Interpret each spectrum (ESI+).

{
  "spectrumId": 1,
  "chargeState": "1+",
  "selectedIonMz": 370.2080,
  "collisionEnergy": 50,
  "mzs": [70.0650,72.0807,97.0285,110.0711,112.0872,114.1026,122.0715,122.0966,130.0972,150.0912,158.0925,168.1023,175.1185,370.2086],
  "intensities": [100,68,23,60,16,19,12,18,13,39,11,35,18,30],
  "annotation": ["C4H8N+","C4H10N+","C5H5O2+","C5H8N3+","C5H10N3+","C5H12N3+","C6H8N3+","C8H12N+","C5H12N3O+","C9H12NO+","C6H12N3O2+","C9H14NO2+","C6H15N4O2+","precursor"]
}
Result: Ion formula probably C16H28N5O5+. Observed at 8.9 min.

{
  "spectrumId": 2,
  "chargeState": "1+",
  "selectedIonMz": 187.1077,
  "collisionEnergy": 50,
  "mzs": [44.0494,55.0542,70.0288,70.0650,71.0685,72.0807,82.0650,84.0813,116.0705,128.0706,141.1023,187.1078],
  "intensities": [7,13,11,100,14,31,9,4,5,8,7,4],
  "annotation": ["C2H6N+","C4H7+","","C4H8N+","","C4H10N+","","C5H10N+","C5H10NO2+ loss of C3H5NO","","C7H13N2O+ loss of CH2O2","precursor"]
}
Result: Level 3: related to the [M+H]+ ion of Pro-ile, CCC(C)C(NC(=O)C1CCCN1)C(=O)O, with -C3H6 (-42.0470 Da). Formula C8H14N2O3, [M+H]+. Treat the relationship as a lead only. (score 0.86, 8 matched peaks). Observed at 9.9 min.

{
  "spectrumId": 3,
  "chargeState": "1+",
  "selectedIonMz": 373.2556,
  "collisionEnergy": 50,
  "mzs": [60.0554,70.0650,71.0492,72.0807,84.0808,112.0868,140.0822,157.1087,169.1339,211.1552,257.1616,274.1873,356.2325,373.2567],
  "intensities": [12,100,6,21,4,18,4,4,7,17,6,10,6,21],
  "annotation": ["","C4H8N+","C4H7O+","C4H10N+","C5H10N+","C5H10N3+","C6H10N3O+","","C9H17N2O+","C10H19N4O+","","C11H24N5O3+ loss of C5H9NO","","precursor"]
}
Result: Likely formula C16H32N6O4 ([M+H]+, ion C16H33N6O4+). Observed at 9.6 min.
Ranked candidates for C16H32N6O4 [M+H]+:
Arg-Val-Val, CC(C)C(NC(=O)C(NC(=O)C(N)CCCN=C(N)N)C(C)C)C(=O)O, p=0.50
none of these, p=0.50

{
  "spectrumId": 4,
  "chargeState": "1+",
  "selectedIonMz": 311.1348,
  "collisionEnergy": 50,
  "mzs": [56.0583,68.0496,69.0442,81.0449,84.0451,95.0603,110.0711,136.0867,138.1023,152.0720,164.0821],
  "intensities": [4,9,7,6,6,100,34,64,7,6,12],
  "annotation": ["","C4H6N+","C3H5N2+","C4H5N2+","C4H6NO+","C5H7N2+","C5H8N3+","C7H10N3+","C7H12N3+","","C8H10N3O+"]
}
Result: Ion formula probably C13H19N4O5+. Observed at 9.8 min.

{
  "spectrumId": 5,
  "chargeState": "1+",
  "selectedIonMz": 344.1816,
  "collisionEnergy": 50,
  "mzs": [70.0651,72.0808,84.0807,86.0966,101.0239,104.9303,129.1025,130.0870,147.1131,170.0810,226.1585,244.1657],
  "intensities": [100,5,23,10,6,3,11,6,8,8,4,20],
  "annotation": ["C4H8N+","C4H10N+","C5H10N+","C5H12N+","C4H5O3+","","C6H13N2O+","C6H12NO2+","C6H15N2O2+","C8H12NO3+","","C11H22N3O3+"]
}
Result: Likely formula C15H25N3O6 ([M+H]+, ion C15H26N3O6+). Observed at 9.8 min.
Ranked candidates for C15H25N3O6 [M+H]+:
NCCCCC(NC(=O)C1CCCN1C(=O)CCC(=O)O)C(=O)O (in silico), p=0.13
none of these, p=0.87

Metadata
Organism or sample type: Escherichia coli
Acquired on: Thermo Orbitrap Exploris 240
Run details: strain: clinical isolate; material: culture supernatant; dose: 4x MIC; time: 0 h
Title: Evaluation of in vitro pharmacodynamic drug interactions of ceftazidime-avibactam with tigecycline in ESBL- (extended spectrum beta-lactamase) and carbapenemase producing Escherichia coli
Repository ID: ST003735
